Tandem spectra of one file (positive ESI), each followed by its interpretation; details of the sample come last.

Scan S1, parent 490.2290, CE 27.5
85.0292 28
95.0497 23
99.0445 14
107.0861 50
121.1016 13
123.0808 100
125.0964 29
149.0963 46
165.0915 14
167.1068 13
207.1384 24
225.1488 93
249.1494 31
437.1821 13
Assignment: Ion C22H36NO11+, likely [M+NH4]+ of C22H32O11; structure open.
Peak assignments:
  85.0292 = C4H5O2+
  95.0497 = C6H7O+
  99.0445 = C5H7O2+
  107.0861 = C8H11+
  121.1016 = C9H13+
  123.0808 = C8H11O+
  125.0964 = C8H13O+
  149.0963 = C10H13O+
  165.0915 = C10H13O2+
  167.1068 = C10H15O2+
  207.1384 = C13H19O2+
  225.1488 = C13H21O3+
  249.1494 = C15H21O3+
  437.1821 = C22H29O9+ (2 H2O + NH3 lost)

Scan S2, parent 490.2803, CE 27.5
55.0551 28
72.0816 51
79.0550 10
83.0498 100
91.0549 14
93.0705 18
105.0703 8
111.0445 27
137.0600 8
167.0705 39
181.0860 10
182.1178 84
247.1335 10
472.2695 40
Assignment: The ion is C27H40NO7+.
Peak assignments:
  55.0551 = C4H7+
  72.0816 = C4H10N+
  79.0550 = C6H7+
  83.0498 = C5H7O+
  91.0549 = C7H7+
  93.0705 = C7H9+
  105.0703 = C8H9+
  111.0445 = C6H7O2+
  137.0600 = C8H9O2+
  167.0705 = C9H11O3+
  181.0860 = C10H13O3+
  182.1178 = C10H16NO2+
  247.1335 = C15H19O3+
  472.2695 = C27H38NO6+ (H2O lost)

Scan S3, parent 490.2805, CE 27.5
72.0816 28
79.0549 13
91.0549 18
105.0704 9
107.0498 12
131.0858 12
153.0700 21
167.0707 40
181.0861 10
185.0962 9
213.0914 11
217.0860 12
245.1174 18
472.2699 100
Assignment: The ion is C27H40NO7+.
Peak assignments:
  72.0816 = C4H10N+
  79.0549 = C6H7+
  91.0549 = C7H7+
  105.0704 = C8H9+
  107.0498 = C7H7O+
  131.0858 = C10H11+
  153.0700 = C12H9+
  167.0707 = C9H11O3+
  181.0861 = C10H13O3+
  185.0962 = C13H13O+
  213.0914 = C14H13O2+
  217.0860 = C13H13O3+
  245.1174 = C15H17O3+
  472.2699 = C27H38NO6+ (H2O lost)

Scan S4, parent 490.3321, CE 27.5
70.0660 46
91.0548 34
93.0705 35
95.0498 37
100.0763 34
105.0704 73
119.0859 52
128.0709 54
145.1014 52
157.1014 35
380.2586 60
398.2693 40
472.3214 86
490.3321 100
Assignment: Level 4: C32H44NO3+.
Peak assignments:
  70.0660 = C4H8N+
  91.0548 = C7H7+
  93.0705 = C7H9+
  95.0498 = C6H7O+
  100.0763 = C5H10NO+
  105.0704 = C8H9+
  119.0859 = C9H11+
  128.0709 = C6H10NO2+
  145.1014 = C11H13+
  157.1014 = C12H13+
  380.2586 = C25H34NO2+
  398.2693 = C25H36NO3+ (C7H8 lost)
  472.3214 = C32H42NO2+ (H2O lost)
  490.3321 = C32H44NO3+ precursor

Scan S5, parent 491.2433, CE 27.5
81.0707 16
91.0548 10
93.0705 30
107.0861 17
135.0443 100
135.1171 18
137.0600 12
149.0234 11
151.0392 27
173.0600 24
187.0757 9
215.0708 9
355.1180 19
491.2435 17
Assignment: Tentative composition C30H35O6+.
Peak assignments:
  81.0707 = C6H9+
  91.0548 = C7H7+
  93.0705 = C7H9+
  107.0861 = C8H11+
  135.0443 = C8H7O2+
  135.1171 = C10H15+
  137.0600 = C8H9O2+
  149.0234 = C8H5O3+
  151.0392 = C8H7O3+
  173.0600 = C11H9O2+
  187.0757 = C12H11O2+
  215.0708 = C13H11O3+
  355.1180 = C20H19O6+
  491.2435 = C30H35O6+ precursor

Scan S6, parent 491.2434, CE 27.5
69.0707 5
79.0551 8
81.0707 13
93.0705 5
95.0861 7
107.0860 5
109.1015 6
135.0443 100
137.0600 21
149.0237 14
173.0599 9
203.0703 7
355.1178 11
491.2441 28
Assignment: Tentative composition C30H35O6+.
Peak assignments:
  69.0707 = C5H9+
  79.0551 = C6H7+
  81.0707 = C6H9+
  93.0705 = C7H9+
  95.0861 = C7H11+
  107.0860 = C8H11+
  109.1015 = C8H13+
  135.0443 = C8H7O2+
  137.0600 = C8H9O2+
  149.0237 = C8H5O3+
  173.0599 = C11H9O2+
  203.0703 = C12H11O3+
  355.1178 = C20H19O6+
  491.2441 = C30H35O6+ precursor

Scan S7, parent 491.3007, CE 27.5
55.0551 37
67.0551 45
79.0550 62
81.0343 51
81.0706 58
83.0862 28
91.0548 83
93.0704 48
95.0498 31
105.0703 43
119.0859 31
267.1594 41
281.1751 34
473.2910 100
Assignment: The ion is C28H43O7+.
Peak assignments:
  55.0551 = C4H7+
  67.0551 = C5H7+
  79.0550 = C6H7+
  81.0343 = C5H5O+
  81.0706 = C6H9+
  83.0862 = C6H11+
  91.0548 = C7H7+
  93.0704 = C7H9+
  95.0498 = C6H7O+
  105.0703 = C8H9+
  119.0859 = C9H11+
  267.1594 = C15H23O4+
  281.1751 = C16H25O4+
  473.2910 = C28H41O6+ (H2O lost)

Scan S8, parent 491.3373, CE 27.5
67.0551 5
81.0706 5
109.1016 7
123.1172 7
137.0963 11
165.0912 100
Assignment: Tentative composition C29H47O6+. Class: Prenol lipids.
Peak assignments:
  67.0551 = C5H7+
  81.0706 = C6H9+
  109.1016 = C8H13+
  123.1172 = C9H15+
  137.0963 = C9H13O+
  165.0912 = C10H13O2+

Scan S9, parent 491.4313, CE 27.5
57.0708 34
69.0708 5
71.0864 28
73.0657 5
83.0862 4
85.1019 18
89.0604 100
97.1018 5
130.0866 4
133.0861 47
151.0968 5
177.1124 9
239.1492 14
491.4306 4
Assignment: The ion is C28H59O6+.
Peak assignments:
  57.0708 = C4H9+
  69.0708 = C5H9+
  71.0864 = C5H11+
  73.0657 = C4H9O+
  83.0862 = C6H11+
  85.1019 = C6H13+
  97.1018 = C7H13+
  151.0968 = C6H15O4+
  239.1492 = C10H23O6+
  491.4306 = C28H59O6+ precursor

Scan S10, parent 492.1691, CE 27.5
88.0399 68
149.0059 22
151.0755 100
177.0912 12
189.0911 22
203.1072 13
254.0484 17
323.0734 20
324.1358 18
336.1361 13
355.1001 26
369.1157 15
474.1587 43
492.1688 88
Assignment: Formula only (level 4): ion C24H30NO8S+; adduct uncertain.
Peak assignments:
  88.0399 = C3H6NO2+
  149.0059 = C8H5OS+
  151.0755 = C9H11O2+
  177.0912 = C11H13O2+
  189.0911 = C12H13O2+
  203.1072 = C13H15O2+
  254.0484 = C11H12NO4S+
  324.1358 = C20H20O4+•
  336.1361 = C21H20O4+•
  355.1001 = C20H19O4S+
  369.1157 = C21H21O4S+
  474.1587 = C24H28NO7S+ (H2O lost)
  492.1688 = C24H30NO8S+ precursor

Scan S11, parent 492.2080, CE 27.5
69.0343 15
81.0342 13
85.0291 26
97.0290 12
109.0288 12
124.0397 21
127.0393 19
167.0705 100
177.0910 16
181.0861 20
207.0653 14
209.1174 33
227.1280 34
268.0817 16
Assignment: The ion is C21H34NO12+.
Peak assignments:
  69.0343 = C4H5O+
  81.0342 = C5H5O+
  85.0291 = C4H5O2+
  97.0290 = C5H5O2+
  109.0288 = C6H5O2+
  127.0393 = C6H7O3+
  167.0705 = C9H11O3+
  177.0910 = C11H13O2+
  181.0861 = C10H13O3+
  207.0653 = C11H11O4+
  209.1174 = C12H17O3+
  227.1280 = C12H19O4+
  268.0817 = C12H14NO6+

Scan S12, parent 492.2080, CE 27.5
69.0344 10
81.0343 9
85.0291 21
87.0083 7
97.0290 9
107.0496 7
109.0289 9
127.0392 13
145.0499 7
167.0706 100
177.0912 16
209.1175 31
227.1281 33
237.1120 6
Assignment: Ion C21H34NO12+, likely [M+NH4]+ of C21H30O12; structure open.
Peak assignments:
  69.0344 = C4H5O+
  81.0343 = C5H5O+
  85.0291 = C4H5O2+
  87.0083 = C3H3O3+
  97.0290 = C5H5O2+
  107.0496 = C7H7O+
  109.0289 = C6H5O2+
  127.0392 = C6H7O3+
  145.0499 = C6H9O4+
  167.0706 = C9H11O3+
  177.0912 = C11H13O2+
  209.1175 = C12H17O3+
  227.1281 = C12H19O4+
  237.1120 = C13H17O4+

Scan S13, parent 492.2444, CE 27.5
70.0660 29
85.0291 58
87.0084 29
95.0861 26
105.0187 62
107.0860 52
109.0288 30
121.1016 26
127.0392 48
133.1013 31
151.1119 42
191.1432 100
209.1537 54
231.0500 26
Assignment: The ion is C22H38NO11+.
Peak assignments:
  85.0291 = C4H5O2+
  87.0084 = C3H3O3+
  95.0861 = C7H11+
  105.0187 = C3H5O4+
  107.0860 = C8H11+
  109.0288 = C6H5O2+
  121.1016 = C9H13+
  127.0392 = C6H7O3+
  133.1013 = C10H13+
  151.1119 = C10H15O+
  191.1432 = C13H19O+
  209.1537 = C13H21O2+
  231.0500 = C9H11O7+

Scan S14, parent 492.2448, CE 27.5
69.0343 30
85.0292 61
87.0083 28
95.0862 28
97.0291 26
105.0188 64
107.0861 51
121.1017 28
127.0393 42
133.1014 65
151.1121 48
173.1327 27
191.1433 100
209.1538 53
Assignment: Ion C22H38NO11+, likely [M+NH4]+ of C22H34O11; structure open.
Peak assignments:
  69.0343 = C4H5O+
  85.0292 = C4H5O2+
  87.0083 = C3H3O3+
  95.0862 = C7H11+
  97.0291 = C5H5O2+
  105.0188 = C3H5O4+
  107.0861 = C8H11+
  121.1017 = C9H13+
  127.0393 = C6H7O3+
  133.1014 = C10H13+
  151.1121 = C10H15O+
  173.1327 = C13H17+
  191.1433 = C13H19O+
  209.1538 = C13H21O2+

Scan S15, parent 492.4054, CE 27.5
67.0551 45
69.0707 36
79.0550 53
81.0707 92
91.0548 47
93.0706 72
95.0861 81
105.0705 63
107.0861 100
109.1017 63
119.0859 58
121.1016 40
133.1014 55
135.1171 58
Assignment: Ion C30H54NO4+, likely [M+NH4]+ of C30H50O4; structure open.
Peak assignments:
  67.0551 = C5H7+
  69.0707 = C5H9+
  79.0550 = C6H7+
  81.0707 = C6H9+
  91.0548 = C7H7+
  93.0706 = C7H9+
  95.0861 = C7H11+
  105.0705 = C8H9+
  107.0861 = C8H11+
  109.1017 = C8H13+
  119.0859 = C9H11+
  121.1016 = C9H13+
  133.1014 = C10H13+
  135.1171 = C10H15+

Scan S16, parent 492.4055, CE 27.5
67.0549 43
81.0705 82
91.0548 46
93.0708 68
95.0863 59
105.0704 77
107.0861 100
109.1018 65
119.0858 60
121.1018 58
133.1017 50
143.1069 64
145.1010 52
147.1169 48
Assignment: Ion C30H54NO4+, likely [M+NH4]+ of C30H50O4; structure open.
Peak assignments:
  67.0549 = C5H7+
  81.0705 = C6H9+
  91.0548 = C7H7+
  93.0708 = C7H9+
  95.0863 = C7H11+
  105.0704 = C8H9+
  107.0861 = C8H11+
  109.1018 = C8H13+
  119.0858 = C9H11+
  121.1018 = C9H13+
  133.1017 = C10H13+
  143.1069 = C8H15O2+
  145.1010 = C11H13+
  147.1169 = C11H15+

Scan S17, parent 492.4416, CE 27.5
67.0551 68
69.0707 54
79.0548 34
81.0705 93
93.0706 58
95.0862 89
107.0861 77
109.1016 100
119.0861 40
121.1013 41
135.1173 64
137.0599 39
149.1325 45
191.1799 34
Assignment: Ion C31H58NO3+, likely [M+NH4]+ of C31H54O3; structure open.
Peak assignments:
  67.0551 = C5H7+
  69.0707 = C5H9+
  79.0548 = C6H7+
  81.0705 = C6H9+
  93.0706 = C7H9+
  95.0862 = C7H11+
  107.0861 = C8H11+
  109.1016 = C8H13+
  119.0861 = C9H11+
  121.1013 = C9H13+
  135.1173 = C10H15+
  137.0599 = C8H9O2+
  149.1325 = C11H17+
  191.1799 = C14H23+

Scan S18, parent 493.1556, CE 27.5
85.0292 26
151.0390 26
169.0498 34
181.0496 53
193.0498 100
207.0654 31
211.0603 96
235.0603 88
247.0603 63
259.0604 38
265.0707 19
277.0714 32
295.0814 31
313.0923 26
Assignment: The ion is C20H29O14+. Class: Organooxygen compounds.
Peak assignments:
  85.0292 = C4H5O2+
  151.0390 = C8H7O3+
  169.0498 = C8H9O4+
  181.0496 = C9H9O4+
  193.0498 = C10H9O4+
  207.0654 = C11H11O4+
  211.0603 = C10H11O5+
  235.0603 = C12H11O5+
  247.0603 = C13H11O5+
  259.0604 = C14H11O5+
  265.0707 = C13H13O6+
  295.0814 = C14H15O7+
  313.0923 = C14H17O8+

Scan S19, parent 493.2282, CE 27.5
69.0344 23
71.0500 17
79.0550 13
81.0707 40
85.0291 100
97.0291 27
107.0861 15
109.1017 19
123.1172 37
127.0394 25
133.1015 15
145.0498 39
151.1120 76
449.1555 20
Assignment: The ion is C22H37O12+.
Peak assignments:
  69.0344 = C4H5O+
  71.0500 = C4H7O+
  79.0550 = C6H7+
  81.0707 = C6H9+
  85.0291 = C4H5O2+
  97.0291 = C5H5O2+
  107.0861 = C8H11+
  109.1017 = C8H13+
  123.1172 = C9H15+
  127.0394 = C6H7O3+
  133.1015 = C10H13+
  145.0498 = C6H9O4+
  151.1120 = C10H15O+

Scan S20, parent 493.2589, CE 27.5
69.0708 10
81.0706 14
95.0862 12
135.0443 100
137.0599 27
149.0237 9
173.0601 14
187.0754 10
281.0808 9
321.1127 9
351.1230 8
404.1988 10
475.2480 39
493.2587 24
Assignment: The ion is C30H37O6+. Class: Furanoid lignans.
Peak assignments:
  69.0708 = C5H9+
  81.0706 = C6H9+
  95.0862 = C7H11+
  135.0443 = C8H7O2+
  137.0599 = C8H9O2+
  149.0237 = C8H5O3+
  173.0601 = C11H9O2+
  187.0754 = C12H11O2+
  281.0808 = C17H13O4+
  321.1127 = C20H17O4+
  351.1230 = C21H19O5+
  404.1988 = C26H28O4+•
  475.2480 = C30H35O5+ (H2O lost)
  493.2587 = C30H37O6+ precursor

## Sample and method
Source given for the study: Zanthoxylum armatum
Mass spectrometer: Q Exactive
Project: Reference metabolome of Zanthoxylum armatum, several tissues, redundant spectra removed
